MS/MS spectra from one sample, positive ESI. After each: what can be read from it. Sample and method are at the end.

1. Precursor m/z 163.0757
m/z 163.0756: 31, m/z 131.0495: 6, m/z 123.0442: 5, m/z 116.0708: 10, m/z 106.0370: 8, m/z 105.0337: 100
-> Main product ions: 131.0495 C9H7O+, 123.0442 C7H7O2+, 105.0337 C7H5O+. Ion formula C10H11O2+; adduct and structure open. Retention 2.0 min.
Candidates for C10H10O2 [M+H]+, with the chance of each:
- Benzoylacetone, CC(=O)CC(=O)c1ccccc1 (48%)
- Allyl benzoate, C=CCOC(=O)c1ccccc1 (10%)
- other (42%)

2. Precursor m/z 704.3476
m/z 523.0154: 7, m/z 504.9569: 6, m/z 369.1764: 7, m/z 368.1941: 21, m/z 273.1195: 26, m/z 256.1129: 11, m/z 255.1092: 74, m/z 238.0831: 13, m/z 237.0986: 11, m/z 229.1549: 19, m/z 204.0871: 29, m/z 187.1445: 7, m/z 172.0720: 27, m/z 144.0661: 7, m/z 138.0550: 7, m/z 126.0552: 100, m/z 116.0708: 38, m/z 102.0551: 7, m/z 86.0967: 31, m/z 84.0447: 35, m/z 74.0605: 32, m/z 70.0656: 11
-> Main product ions: 255.1092 C10H15N4O4+, 126.0552 C6H8NO2+, 116.0708 C5H10NO2+, 84.0447 C4H6NO+. C29H50N7O13+; most likely C29H49N7O13 as [M+H]+. No structure assigned. Likely class: Polypeptides. Retention 2.0 min.

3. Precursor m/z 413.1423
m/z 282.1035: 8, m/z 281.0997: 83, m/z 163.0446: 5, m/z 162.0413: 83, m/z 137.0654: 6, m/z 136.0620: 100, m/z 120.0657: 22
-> Main product ions: 281.0997 C10H13N6O4+, 162.0413 C6H4N5O+, 136.0620 C5H6N5+. [M+H]+ of N6-Threonylcarbamoyladenosine (C15H20N6O8); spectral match. CC(O)C(NC(=O)Nc1ncnc2c1ncn2C1OC(CO)C(O)C1O)C(=O)O. Class: Purine nucleosides. Retention 2.0 min.

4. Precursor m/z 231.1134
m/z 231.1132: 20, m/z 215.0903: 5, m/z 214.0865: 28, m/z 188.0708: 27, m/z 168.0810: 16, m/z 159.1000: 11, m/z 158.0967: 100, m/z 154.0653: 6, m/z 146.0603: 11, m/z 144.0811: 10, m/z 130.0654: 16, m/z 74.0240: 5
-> Fragment formulas: 214.0865 C13H12NO2+, 188.0708 C11H10NO2+, 168.0810 C12H10N+, 158.0967 C11H12N+. Putatively Tetrahydroharman-3-carboxylic acid (C13H14N2O2, [M+H]+): CC1NC(C(=O)O)Cc2c1[nH]c1ccccc21. (Alkaloids and derivatives > Harmala alkaloids). Retention 2.0 min.

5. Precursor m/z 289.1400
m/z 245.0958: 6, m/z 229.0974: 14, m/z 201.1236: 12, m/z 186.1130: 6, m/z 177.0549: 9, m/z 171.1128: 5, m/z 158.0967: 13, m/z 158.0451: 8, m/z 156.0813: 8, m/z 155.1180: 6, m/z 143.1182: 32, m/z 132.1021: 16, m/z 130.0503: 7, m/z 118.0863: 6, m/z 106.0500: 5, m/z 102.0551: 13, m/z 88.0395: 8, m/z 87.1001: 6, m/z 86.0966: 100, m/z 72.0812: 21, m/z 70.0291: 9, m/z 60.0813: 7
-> Peaks explained: 143.1182 C7H15N2O+, 132.1021 C6H14NO2+, 86.0966 C5H12N+, 72.0812 C4H10N+. C12H21N2O6+; most likely C12H20N2O6 as [M+H]+. No structure assigned. Likely class: Carboxylic acids and derivatives. Retention 2.0 min.

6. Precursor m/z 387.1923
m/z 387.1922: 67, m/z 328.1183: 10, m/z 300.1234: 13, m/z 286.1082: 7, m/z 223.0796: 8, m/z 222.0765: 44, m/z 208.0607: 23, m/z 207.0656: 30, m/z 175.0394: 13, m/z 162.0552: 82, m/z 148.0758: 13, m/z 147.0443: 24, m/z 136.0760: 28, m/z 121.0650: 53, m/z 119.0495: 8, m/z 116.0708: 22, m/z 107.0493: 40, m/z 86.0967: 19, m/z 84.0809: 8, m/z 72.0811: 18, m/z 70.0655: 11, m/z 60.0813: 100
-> Peaks explained: 162.0552 C9H8NO2+, 121.0650 C8H9O+, 60.0813 C3H10N+. C21H27N2O5+; most likely C21H27N2O5 as [M]+. No structure assigned. Likely class: Carboxylic acids and derivatives. Retention 2.1 min.
Candidates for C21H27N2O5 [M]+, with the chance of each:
- C[N+](C)(C)C(Cc1ccc(O)cc1)C(=O)NC(Cc1ccc(O)cc1)C(=O)O (in silico) (22%)
- other (78%)

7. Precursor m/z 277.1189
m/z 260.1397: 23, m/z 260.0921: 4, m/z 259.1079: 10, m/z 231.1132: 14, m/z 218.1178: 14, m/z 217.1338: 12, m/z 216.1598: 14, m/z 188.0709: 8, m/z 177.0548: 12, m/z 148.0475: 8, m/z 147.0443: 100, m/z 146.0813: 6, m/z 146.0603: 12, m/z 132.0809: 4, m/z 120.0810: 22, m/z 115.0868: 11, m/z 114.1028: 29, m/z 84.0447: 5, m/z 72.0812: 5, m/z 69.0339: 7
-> Peaks explained: 231.1132 C13H15N2O2+, 218.1178 C13H16NO2+, 177.0548 C10H9O3+, 147.0443 C9H7O2+, 146.0603 C9H8NO+, 120.0810 C8H10N+. C14H17N2O4+; most likely C14H16N2O4 as [M+H]+. No structure assigned. Retention 2.1 min.

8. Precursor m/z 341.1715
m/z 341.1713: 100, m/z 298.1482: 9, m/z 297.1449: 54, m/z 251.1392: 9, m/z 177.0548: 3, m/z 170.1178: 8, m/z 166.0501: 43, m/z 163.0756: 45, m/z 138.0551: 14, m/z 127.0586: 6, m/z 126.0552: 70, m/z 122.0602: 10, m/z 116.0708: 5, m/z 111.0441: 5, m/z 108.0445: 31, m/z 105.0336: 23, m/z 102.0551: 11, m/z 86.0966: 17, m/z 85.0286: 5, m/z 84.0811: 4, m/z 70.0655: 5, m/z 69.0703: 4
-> Fragments: 297.1449 C14H21N2O5+, 163.0756 C10H11O2+, 126.0552 C6H8NO2+. Tentative composition C16H25N2O6+. Retention 2.1 min.

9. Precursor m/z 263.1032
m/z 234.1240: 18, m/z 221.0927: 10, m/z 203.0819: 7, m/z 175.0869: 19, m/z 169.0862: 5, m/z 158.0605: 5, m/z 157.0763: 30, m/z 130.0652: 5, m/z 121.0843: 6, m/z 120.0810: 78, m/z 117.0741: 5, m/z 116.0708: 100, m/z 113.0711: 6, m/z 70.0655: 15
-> Fragments: 120.0810 C8H10N+, 116.0708 C5H10NO2+. C13H15N2O4+; most likely C13H14N2O4 as [M+H]+. No structure assigned. Retention 2.1 min.

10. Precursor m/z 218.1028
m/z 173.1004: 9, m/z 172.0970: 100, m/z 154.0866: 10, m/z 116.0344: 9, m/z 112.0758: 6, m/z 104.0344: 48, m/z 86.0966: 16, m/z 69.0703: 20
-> C9H16NO5+; most likely C9H15NO5 as [M+H]+. No structure assigned. Likely class: Carboxylic acids and derivatives. Retention 2.2 min.
Candidates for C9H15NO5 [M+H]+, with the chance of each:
- 2-[(2-carboxyacetyl)amino]-3-methylpentanoic acid, CCC(C)C(NC(=O)CC(=O)O)C(=O)O (in silico) (19%)
- other (81%)

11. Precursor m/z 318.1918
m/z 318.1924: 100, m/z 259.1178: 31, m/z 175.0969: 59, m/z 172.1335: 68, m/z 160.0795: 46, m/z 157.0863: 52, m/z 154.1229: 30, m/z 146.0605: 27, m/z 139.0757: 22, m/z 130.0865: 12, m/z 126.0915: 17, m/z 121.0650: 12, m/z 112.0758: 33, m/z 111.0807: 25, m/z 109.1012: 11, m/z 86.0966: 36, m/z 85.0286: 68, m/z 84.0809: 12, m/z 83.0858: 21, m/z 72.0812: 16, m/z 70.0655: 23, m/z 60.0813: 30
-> Peaks explained: 172.1335 C9H18NO2+, 85.0286 C4H5O2+. Level 3: CAR 8:1;O2 | C15H27NO6 | [M+H]+. The places of the oxygens and of any double bond are not determined. Retention 2.2 min.

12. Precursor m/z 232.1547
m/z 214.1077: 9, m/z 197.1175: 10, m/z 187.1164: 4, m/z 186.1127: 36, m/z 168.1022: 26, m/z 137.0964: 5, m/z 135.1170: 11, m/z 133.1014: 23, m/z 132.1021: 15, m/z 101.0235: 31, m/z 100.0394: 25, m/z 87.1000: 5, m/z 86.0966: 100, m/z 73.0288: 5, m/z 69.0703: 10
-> Peaks explained: 186.1127 C9H16NO3+, 101.0235 C4H5O3+, 86.0966 C5H12N+. Ion formula C11H22NO4+; adduct and structure open. Likely class: Carboxylic acids and derivatives. Retention 2.3 min.

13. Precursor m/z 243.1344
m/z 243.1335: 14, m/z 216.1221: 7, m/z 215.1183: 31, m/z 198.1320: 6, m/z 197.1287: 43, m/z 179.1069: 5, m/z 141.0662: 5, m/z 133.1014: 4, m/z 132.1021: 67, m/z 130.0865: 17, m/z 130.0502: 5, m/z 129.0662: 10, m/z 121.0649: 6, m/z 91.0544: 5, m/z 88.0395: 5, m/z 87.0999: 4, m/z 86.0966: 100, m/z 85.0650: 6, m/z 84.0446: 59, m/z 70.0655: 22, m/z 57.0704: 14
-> Peaks explained: 132.1021 C6H14NO2+, 86.0966 C5H12N+, 84.0446 C4H6NO+. Ion formula C11H19N2O4+; adduct and structure open. Likely class: Carboxylic acids and derivatives. Retention 2.3 min.

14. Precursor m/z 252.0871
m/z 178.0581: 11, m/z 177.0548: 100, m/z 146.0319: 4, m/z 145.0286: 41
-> Fragment formulas: 177.0548 C10H9O3+, 145.0286 C9H5O2+. Ion formula C12H14NO5+; adduct and structure open. Retention 2.3 min.

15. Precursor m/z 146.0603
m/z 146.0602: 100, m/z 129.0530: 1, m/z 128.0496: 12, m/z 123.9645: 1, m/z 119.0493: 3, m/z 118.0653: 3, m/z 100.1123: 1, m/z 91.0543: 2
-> Assigned ions: 128.0496 C9H6N+, 119.0493 C8H7O+. Ion formula C9H8NO+; adduct and structure open. Likely class: Isoquinolines and derivatives. Retention 2.3 min.

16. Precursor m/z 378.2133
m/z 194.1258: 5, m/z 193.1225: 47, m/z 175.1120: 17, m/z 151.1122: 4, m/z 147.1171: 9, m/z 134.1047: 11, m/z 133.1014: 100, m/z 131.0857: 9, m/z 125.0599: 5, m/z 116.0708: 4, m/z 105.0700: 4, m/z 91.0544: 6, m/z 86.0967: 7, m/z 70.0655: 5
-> Fragment formulas: 193.1225 C12H17O2+, 175.1120 C12H15O+, 147.1171 C11H15+, 133.1014 C10H13+, 131.0857 C10H11+, 91.0544 C7H7+. C17H32NO8+; most likely C17H28O8 as [M+NH4]+. No structure assigned. Retention 2.3 min.

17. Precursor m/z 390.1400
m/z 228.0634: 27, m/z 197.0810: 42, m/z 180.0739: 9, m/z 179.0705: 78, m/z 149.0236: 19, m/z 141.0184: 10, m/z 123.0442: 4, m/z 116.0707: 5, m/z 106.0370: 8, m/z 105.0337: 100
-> Peaks explained: 197.0810 C10H13O4+, 179.0705 C10H11O3+, 149.0236 C8H5O3+, 141.0184 C6H5O4+, 123.0442 C7H7O2+, 105.0337 C7H5O+. C16H24NO10+; most likely C16H20O10 as [M+NH4]+. No structure assigned. Likely class: Organooxygen compounds. Retention 2.4 min.
Candidates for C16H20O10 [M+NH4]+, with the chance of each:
- O=C(OCC(O)COC1OC(C(=O)O)C(O)C(O)C1O)c1ccccc1 (18%)
- O=C(OCC(CO)OC1OC(C(=O)O)C(O)C(O)C1O)c1ccccc1 (in silico) (12%)
- other (70%)

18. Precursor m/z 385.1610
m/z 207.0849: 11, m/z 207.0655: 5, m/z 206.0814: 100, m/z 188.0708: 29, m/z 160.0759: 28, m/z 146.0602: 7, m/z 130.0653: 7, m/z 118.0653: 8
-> Fragment formulas: 206.0814 C11H12NO3+, 188.0708 C11H10NO2+. C17H25N2O8+; most likely C17H21NO8 as [M+NH4]+. No structure assigned. Likely class: Indoles and derivatives. Retention 2.4 min.
Candidates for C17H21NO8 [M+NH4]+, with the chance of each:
- O=C(O)C(Cc1c[nH]c2ccccc12)OC1OC(CO)C(O)C(O)C1O (in silico) (12%)
- other (88%)

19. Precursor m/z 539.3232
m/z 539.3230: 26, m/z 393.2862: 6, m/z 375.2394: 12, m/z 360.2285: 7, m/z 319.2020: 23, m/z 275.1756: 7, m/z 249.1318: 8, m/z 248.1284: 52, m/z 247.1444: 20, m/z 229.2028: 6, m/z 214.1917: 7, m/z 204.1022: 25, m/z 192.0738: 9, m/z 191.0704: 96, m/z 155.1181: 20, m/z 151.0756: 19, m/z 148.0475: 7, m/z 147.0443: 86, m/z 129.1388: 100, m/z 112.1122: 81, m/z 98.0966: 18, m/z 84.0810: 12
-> Assigned ions: 248.1284 C14H18NO3+, 204.1022 C12H14NO2+, 191.0704 C11H11O3+, 147.0443 C9H7O2+, 129.1388 C7H17N2+, 112.1122 C7H14N+. C30H43N4O5+; most likely C30H42N4O5 as [M+H]+. No structure assigned. Retention 2.5 min.
Candidates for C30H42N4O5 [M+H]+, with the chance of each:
- COc1ccc(C=CC(=O)N2CCCCNCCCNC(c3ccc(O)cc3)CC(=O)NCCC2)cc1OC (in silico) (13%)
- other (87%)

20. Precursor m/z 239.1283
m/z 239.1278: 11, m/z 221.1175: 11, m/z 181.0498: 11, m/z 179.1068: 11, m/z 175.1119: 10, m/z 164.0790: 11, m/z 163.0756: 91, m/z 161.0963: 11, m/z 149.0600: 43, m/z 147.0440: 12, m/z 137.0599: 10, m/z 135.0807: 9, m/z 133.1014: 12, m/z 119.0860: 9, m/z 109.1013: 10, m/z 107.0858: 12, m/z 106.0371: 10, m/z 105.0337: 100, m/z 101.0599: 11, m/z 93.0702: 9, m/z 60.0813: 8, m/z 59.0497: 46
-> Assigned ions: 163.0756 C10H11O2+, 105.0337 C7H5O+. Tentative composition C13H19O4+. Retention 2.5 min.

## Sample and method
Species: Mus musculus
Mass spectrometer: Q Exactive
Run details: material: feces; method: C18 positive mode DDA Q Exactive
Dataset: Maternal Infant Mouse Antibiotics
Repository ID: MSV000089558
